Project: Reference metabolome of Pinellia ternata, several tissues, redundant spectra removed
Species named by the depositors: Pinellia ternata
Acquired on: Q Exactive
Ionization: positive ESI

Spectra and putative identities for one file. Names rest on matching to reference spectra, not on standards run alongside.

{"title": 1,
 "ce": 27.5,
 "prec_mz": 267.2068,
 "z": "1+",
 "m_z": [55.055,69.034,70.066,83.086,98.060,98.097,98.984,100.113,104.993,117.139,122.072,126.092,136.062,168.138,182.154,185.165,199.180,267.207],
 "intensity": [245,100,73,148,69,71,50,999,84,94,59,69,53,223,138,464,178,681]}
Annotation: Ion formula C15H27N2O2+; adduct and structure open.
Peak assignments: 55.055 = C4H7+; 69.034 = C4H5O+; 70.066 = C4H8N+; 83.086 = C6H11+; 98.060 = C5H8NO+; 98.097 = C6H12N+; 100.113 = C6H14N+; 117.139 = C6H17N2+; 126.092 = C7H12NO+; 168.138 = C10H18NO+; 182.154 = C11H20NO+; 185.165 = C10H21N2O+; 199.180 = C11H23N2O+; 267.207 = C15H27N2O2+ (precursor)

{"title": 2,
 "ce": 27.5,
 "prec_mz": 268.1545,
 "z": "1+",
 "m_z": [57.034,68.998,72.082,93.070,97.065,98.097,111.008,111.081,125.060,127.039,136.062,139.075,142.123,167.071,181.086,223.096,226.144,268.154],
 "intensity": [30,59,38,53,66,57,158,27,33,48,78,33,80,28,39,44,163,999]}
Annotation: Ion formula C14H22NO4+; adduct and structure open.
Peak assignments: 57.034 = C3H5O+; 68.998 = C3HO2+; 72.082 = C4H10N+; 93.070 = C7H9+; 97.065 = C6H9O+; 98.097 = C6H12N+; 111.008 = C5H3O3+; 111.081 = C7H11O+; 125.060 = C7H9O2+; 127.039 = C6H7O3+; 139.075 = C8H11O2+; 142.123 = C8H16NO+; 167.071 = C9H11O3+; 181.086 = C10H13O3+; 223.096 = C12H15O4+; 226.144 = C12H20NO3+; 268.154 = C14H22NO4+ (precursor)

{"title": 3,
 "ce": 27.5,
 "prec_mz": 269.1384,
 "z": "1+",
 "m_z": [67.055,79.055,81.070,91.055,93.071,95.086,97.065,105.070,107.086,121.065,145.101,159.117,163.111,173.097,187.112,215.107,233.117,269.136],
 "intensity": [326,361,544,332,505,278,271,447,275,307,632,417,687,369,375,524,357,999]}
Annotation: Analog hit: Dihydroartemisinin | CC1CCC2C(C)C(O)OC3OC4(C)CCC1C32OO4 | [M+H-H2O]+ | delta +1.9793 | +O -CH2. That gives C14H21O5+. Treat the relationship as a lead only.
Peak assignments: 67.055 = C5H7+; 79.055 = C6H7+; 81.070 = C6H9+; 91.055 = C7H7+; 93.071 = C7H9+; 95.086 = C7H11+; 97.065 = C6H9O+; 105.070 = C8H9+; 107.086 = C8H11+; 121.065 = C8H9O+; 145.101 = C11H13+; 163.111 = C11H15O+; 173.097 = C12H13O+; 187.112 = C13H15O+; 215.107 = C14H15O2+; 233.117 = C14H17O3+; 269.136 = C14H21O5+ (precursor)

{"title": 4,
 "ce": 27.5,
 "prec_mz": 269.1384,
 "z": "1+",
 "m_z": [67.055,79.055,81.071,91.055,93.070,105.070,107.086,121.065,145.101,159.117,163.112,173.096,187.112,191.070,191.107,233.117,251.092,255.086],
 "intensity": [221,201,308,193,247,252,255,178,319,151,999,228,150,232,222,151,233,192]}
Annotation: Ion formula C14H21O5+; adduct and structure open.
Peak assignments: 67.055 = C5H7+; 79.055 = C6H7+; 81.071 = C6H9+; 91.055 = C7H7+; 93.070 = C7H9+; 105.070 = C8H9+; 107.086 = C8H11+; 121.065 = C8H9O+; 145.101 = C11H13+; 159.117 = C12H15+; 163.112 = C11H15O+; 173.096 = C12H13O+; 187.112 = C13H15O+; 191.070 = C11H11O3+; 191.107 = C12H15O2+; 233.117 = C14H17O3+

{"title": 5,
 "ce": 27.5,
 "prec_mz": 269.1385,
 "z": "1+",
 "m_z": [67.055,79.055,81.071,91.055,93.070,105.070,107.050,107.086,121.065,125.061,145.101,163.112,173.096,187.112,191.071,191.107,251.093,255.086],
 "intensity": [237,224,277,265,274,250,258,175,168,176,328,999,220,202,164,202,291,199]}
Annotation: Ion formula C14H21O5+; adduct and structure open.
Peak assignments: 67.055 = C5H7+; 79.055 = C6H7+; 81.071 = C6H9+; 91.055 = C7H7+; 93.070 = C7H9+; 105.070 = C8H9+; 107.050 = C7H7O+; 107.086 = C8H11+; 121.065 = C8H9O+; 125.061 = C7H9O2+; 145.101 = C11H13+; 163.112 = C11H15O+; 173.096 = C12H13O+; 187.112 = C13H15O+; 191.071 = C11H11O3+; 191.107 = C12H15O2+

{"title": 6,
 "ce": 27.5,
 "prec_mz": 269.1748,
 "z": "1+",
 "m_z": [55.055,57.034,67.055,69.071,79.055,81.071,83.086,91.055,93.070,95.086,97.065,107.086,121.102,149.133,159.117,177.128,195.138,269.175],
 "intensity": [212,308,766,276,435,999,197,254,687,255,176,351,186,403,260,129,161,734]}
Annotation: Ion formula C15H25O4+; adduct and structure open.
Peak assignments: 55.055 = C4H7+; 57.034 = C3H5O+; 67.055 = C5H7+; 69.071 = C5H9+; 79.055 = C6H7+; 81.071 = C6H9+; 83.086 = C6H11+; 91.055 = C7H7+; 93.070 = C7H9+; 95.086 = C7H11+; 97.065 = C6H9O+; 107.086 = C8H11+; 121.102 = C9H13+; 149.133 = C11H17+; 159.117 = C12H15+; 177.128 = C12H17O+; 195.138 = C12H19O2+; 269.175 = C15H25O4+ (precursor)

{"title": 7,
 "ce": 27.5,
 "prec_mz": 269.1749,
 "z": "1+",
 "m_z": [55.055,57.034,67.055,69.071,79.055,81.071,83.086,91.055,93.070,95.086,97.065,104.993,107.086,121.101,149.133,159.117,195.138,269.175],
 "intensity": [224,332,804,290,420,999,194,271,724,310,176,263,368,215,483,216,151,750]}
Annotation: Ion formula C15H25O4+; adduct and structure open.
Peak assignments: 55.055 = C4H7+; 57.034 = C3H5O+; 67.055 = C5H7+; 69.071 = C5H9+; 79.055 = C6H7+; 81.071 = C6H9+; 83.086 = C6H11+; 91.055 = C7H7+; 93.070 = C7H9+; 95.086 = C7H11+; 97.065 = C6H9O+; 107.086 = C8H11+; 121.101 = C9H13+; 149.133 = C11H17+; 159.117 = C12H15+; 195.138 = C12H19O2+; 269.175 = C15H25O4+ (precursor)

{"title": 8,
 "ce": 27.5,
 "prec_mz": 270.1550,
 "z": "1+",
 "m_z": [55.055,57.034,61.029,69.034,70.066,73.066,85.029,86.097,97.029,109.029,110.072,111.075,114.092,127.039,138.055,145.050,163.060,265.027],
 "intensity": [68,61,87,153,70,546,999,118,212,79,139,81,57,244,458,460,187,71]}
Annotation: Ion formula C10H24NO7+; adduct and structure open.
Peak assignments: 55.055 = C4H7+; 57.034 = C3H5O+; 61.029 = C2H5O2+; 69.034 = C4H5O+; 73.066 = C4H9O+; 85.029 = C4H5O2+; 97.029 = C5H5O2+; 109.029 = C6H5O2+; 127.039 = C6H7O3+; 145.050 = C6H9O4+

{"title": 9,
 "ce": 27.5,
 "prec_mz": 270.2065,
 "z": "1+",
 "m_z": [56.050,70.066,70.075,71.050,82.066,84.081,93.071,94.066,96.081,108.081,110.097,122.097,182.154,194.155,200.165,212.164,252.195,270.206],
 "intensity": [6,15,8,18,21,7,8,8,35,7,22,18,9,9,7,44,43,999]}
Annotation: Ion formula C15H28NO3+; adduct and structure open.
Peak assignments: 56.050 = C3H6N+; 70.066 = C4H8N+; 71.050 = C4H7O+; 82.066 = C5H8N+; 84.081 = C5H10N+; 93.071 = C7H9+; 94.066 = C6H8N+; 96.081 = C6H10N+; 108.081 = C7H10N+; 110.097 = C7H12N+; 122.097 = C8H12N+; 182.154 = C11H20NO+; 194.155 = C12H20NO+; 200.165 = C11H22NO2+; 212.164 = C12H22NO2+; 270.206 = C15H28NO3+ (precursor)
Possible structures for C15H27NO3 [M+H]+ (probability): CCCCC1CCN2CC3OC(C)(C)OC3C2C1O: 0.18; 13-hydroxyimino-oxacyclohexadecan-2-one, O=C1CCCCCCCCCCC(=NO)CCCO1: 0.05; not listed: 0.77

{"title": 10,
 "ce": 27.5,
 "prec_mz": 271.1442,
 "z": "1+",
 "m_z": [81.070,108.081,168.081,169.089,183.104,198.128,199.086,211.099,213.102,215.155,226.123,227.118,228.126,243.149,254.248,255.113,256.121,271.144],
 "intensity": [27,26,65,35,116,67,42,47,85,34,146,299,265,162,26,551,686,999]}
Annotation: Likely formula C16H18N2O2 ([M+H]+, ion C16H19N2O2+).
Peak assignments: 168.081 = C12H10N+; 183.104 = C13H13N+•; 198.128 = C14H16N+; 199.086 = C12H11N2O+; 213.102 = C13H13N2O+; 215.155 = C14H19N2+; 226.123 = C15H16NO+; 227.118 = C14H15N2O+; 228.126 = C14H16N2O+•; 243.149 = C15H19N2O+; 255.113 = C15H15N2O2+; 256.121 = C15H16N2O2+•; 271.144 = C16H19N2O2+ (precursor)

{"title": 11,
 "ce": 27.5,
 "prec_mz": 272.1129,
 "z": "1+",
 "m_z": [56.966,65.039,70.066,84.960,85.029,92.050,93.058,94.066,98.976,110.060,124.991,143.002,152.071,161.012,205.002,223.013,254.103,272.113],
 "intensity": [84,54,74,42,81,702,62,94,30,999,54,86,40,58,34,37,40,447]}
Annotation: Likely formula C12H17NO6 ([M+H]+, ion C12H18NO6+).
Peak assignments: 65.039 = C5H5+; 70.066 = C4H8N+; 85.029 = C4H5O2+; 92.050 = C6H6N+; 94.066 = C6H8N+; 110.060 = C6H8NO+; 152.071 = C8H10NO2+; 254.103 = C12H16NO5+; 272.113 = C12H18NO6+ (precursor)

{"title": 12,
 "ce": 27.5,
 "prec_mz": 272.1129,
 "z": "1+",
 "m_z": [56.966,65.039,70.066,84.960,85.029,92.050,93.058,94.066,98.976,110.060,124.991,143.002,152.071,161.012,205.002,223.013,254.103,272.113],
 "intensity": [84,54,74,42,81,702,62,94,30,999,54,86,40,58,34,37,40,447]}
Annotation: Likely formula C12H17NO6 ([M+H]+, ion C12H18NO6+).
Peak assignments: 65.039 = C5H5+; 70.066 = C4H8N+; 85.029 = C4H5O2+; 92.050 = C6H6N+; 94.066 = C6H8N+; 110.060 = C6H8NO+; 152.071 = C8H10NO2+; 254.103 = C12H16NO5+; 272.113 = C12H18NO6+ (precursor)

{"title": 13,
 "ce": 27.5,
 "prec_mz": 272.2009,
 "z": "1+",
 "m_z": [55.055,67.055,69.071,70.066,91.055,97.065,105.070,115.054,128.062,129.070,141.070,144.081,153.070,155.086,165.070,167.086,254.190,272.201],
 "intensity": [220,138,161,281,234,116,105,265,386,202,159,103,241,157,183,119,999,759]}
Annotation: Ion formula C18H26NO+; adduct and structure open.
Peak assignments: 55.055 = C4H7+; 67.055 = C5H7+; 69.071 = C5H9+; 70.066 = C4H8N+; 91.055 = C7H7+; 97.065 = C6H9O+; 105.070 = C8H9+; 115.054 = C9H7+; 128.062 = C10H8+•; 129.070 = C10H9+; 141.070 = C11H9+; 144.081 = C10H10N+; 155.086 = C12H11+; 254.190 = C18H24N+; 272.201 = C18H26NO+ (precursor)

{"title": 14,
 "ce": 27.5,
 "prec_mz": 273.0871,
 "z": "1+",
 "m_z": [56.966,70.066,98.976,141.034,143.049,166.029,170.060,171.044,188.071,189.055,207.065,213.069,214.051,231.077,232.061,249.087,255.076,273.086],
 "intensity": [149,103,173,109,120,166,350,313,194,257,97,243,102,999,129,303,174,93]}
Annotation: Formula C14H12N2O4 ([M+H]+), rings plus double bonds: 10. No structure assigned.
Peak assignments: 70.066 = C4H8N+; 143.049 = C10H7O+; 170.060 = C11H8NO+; 171.044 = C11H7O2+; 188.071 = C11H10NO2+; 189.055 = C11H9O3+; 207.065 = C11H11O4+; 231.077 = C12H11N2O3+; 232.061 = C12H10NO4+; 255.076 = C14H11N2O3+; 273.086 = C14H13N2O4+ (precursor)

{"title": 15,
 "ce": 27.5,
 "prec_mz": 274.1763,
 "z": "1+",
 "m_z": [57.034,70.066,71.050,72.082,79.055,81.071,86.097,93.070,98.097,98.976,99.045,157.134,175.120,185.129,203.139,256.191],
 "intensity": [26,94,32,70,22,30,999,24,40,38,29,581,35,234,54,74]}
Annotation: Likely formula C12H23N3O4 ([M+H]+, ion C12H24N3O4+). Class: Polypeptides.
Peak assignments: 70.066 = C4H8N+; 72.082 = C4H10N+; 86.097 = C5H12N+; 98.097 = C6H12N+; 157.134 = C8H17N2O+; 185.129 = C9H17N2O2+; 203.139 = C9H19N2O3+
Possible structures for C12H23N3O4 [M+H]+ (probability): Ile-Ala-Ala, CCC(C)C(N)C(=O)NC(C)C(=O)NC(C)C(=O)O: 0.15; Leu-Ala-Ala, CC(C)CC(N)C(=O)NC(C)C(=O)NC(C)C(=O)O: 0.11; not listed: 0.74

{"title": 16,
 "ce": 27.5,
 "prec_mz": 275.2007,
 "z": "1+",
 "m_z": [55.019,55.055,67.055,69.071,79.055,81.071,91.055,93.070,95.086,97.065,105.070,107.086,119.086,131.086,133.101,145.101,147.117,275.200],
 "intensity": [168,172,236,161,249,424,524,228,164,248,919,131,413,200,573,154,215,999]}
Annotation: Ion formula C18H27O2+; adduct and structure open. Class: Fatty Acyls.
Peak assignments: 55.019 = C3H3O+; 55.055 = C4H7+; 67.055 = C5H7+; 69.071 = C5H9+; 79.055 = C6H7+; 81.071 = C6H9+; 91.055 = C7H7+; 93.070 = C7H9+; 95.086 = C7H11+; 97.065 = C6H9O+; 105.070 = C8H9+; 107.086 = C8H11+; 119.086 = C9H11+; 131.086 = C10H11+; 133.101 = C10H13+; 145.101 = C11H13+; 147.117 = C11H15+; 275.200 = C18H27O2+ (precursor)

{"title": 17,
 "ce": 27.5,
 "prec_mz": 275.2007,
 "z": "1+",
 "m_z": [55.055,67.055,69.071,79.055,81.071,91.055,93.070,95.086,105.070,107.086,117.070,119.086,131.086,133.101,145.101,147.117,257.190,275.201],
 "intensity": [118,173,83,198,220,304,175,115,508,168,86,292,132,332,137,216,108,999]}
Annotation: Ion formula C18H27O2+; adduct and structure open. Class: Fatty Acyls.
Peak assignments: 55.055 = C4H7+; 67.055 = C5H7+; 69.071 = C5H9+; 79.055 = C6H7+; 81.071 = C6H9+; 91.055 = C7H7+; 93.070 = C7H9+; 95.086 = C7H11+; 105.070 = C8H9+; 107.086 = C8H11+; 117.070 = C9H9+; 119.086 = C9H11+; 131.086 = C10H11+; 133.101 = C10H13+; 145.101 = C11H13+; 147.117 = C11H15+; 257.190 = C18H25O+; 275.201 = C18H27O2+ (precursor)

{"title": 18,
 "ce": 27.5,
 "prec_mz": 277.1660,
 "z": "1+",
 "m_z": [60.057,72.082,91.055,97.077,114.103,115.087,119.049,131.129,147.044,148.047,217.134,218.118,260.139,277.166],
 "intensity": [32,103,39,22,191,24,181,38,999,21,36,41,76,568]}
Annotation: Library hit: Coumaroyl agmatine; C14H20N4O2; [M+H]+; NC(N)=NCCCCNC(=O)C=Cc1ccc(O)cc1.
Peak assignments: 72.082 = C4H10N+; 91.055 = C7H7+ benzyl/tropylium; 114.103 = C5H12N3+ (piece *CCCCN=C(N)N); 115.087 = C5H11N2O+; 119.049 = C8H7O+ (piece *C=Cc1ccc(O)cc1); 131.129 = C5H15N4+ (piece *NCCCCN=C(N)N); 147.044 = C9H7O2+ coumaroyl acylium; 217.134 = C13H17N2O+; 218.118 = C13H16NO2+ (piece *CCCCNC(=O)C=Cc1ccc(O)cc1); 260.139 = C14H18N3O2+; 277.166 = C14H21N4O2+ (precursor)

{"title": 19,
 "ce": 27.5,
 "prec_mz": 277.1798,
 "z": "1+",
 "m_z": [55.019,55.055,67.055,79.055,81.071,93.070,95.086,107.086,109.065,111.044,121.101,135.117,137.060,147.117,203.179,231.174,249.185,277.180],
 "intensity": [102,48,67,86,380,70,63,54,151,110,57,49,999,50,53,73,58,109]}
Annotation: Ion formula C17H25O3+; adduct and structure open.
Peak assignments: 55.019 = C3H3O+; 55.055 = C4H7+; 67.055 = C5H7+; 79.055 = C6H7+; 81.071 = C6H9+; 93.070 = C7H9+; 95.086 = C7H11+; 107.086 = C8H11+; 109.065 = C7H9O+; 111.044 = C6H7O2+; 121.101 = C9H13+; 135.117 = C10H15+; 137.060 = C8H9O2+; 147.117 = C11H15+; 203.179 = C15H23+; 231.174 = C16H23O+; 249.185 = C16H25O2+; 277.180 = C17H25O3+ (precursor)

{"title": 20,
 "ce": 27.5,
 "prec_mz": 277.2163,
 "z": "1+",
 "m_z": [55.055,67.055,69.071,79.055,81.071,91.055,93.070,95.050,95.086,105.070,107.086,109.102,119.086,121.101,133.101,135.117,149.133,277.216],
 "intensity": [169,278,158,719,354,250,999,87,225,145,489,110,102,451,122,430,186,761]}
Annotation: Ion formula C18H29O2+; adduct and structure open.
Peak assignments: 55.055 = C4H7+; 67.055 = C5H7+; 69.071 = C5H9+; 79.055 = C6H7+; 81.071 = C6H9+; 91.055 = C7H7+; 93.070 = C7H9+; 95.050 = C6H7O+; 95.086 = C7H11+; 105.070 = C8H9+; 107.086 = C8H11+; 109.102 = C8H13+; 119.086 = C9H11+; 121.101 = C9H13+; 133.101 = C10H13+; 135.117 = C10H15+; 149.133 = C11H17+; 277.216 = C18H29O2+ (precursor)
